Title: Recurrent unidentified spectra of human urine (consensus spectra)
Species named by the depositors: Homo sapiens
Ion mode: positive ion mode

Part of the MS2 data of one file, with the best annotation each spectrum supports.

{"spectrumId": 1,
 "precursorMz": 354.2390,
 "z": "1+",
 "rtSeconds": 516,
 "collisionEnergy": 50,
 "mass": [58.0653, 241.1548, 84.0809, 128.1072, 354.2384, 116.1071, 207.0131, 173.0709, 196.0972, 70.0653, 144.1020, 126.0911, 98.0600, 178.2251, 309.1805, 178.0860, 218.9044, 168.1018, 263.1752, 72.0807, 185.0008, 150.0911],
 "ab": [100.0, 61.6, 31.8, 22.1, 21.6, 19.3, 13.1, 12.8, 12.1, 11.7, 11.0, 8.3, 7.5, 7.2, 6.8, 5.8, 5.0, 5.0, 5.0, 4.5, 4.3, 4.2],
 "label": ["C3H8N+", "C12H21N2O3+", "C5H10N+", "C7H14NO+", "C18H32N3O4+ (precursor)", "C6H14NO+", "", "C10H9N2O+", "C10H14NO3+", "C4H8N+", "C7H14NO2+", "C7H12NO+", "C5H8NO+", "", "C16H25N2O4+ (C2H7N lost)", "C10H12NO2+", "", "C9H14NO2+", "C15H23N2O2+ (C3H9NO2 lost)", "C4H10N+", "", "C9H12NO+"]}
ID: Likely formula C18H31N3O4 ([M+H]+, ion C18H32N3O4+).

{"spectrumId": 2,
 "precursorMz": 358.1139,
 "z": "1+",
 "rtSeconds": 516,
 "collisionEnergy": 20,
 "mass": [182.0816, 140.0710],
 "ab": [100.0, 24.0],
 "label": ["C9H12NO3+", "C7H10NO2+"]}
ID: Likely formula C15H19NO9 ([M+H]+, ion C15H20NO9+). Likely class: Organooxygen compounds.

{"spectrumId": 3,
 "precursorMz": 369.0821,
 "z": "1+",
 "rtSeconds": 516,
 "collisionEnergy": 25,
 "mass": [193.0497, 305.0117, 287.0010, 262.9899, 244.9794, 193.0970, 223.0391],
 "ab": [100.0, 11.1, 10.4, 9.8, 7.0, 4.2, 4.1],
 "label": ["C10H9O4+", "", "", "", "", "", ""]}
ID: Likely formula C16H16O10 ([M+H]+, ion C16H17O10+).
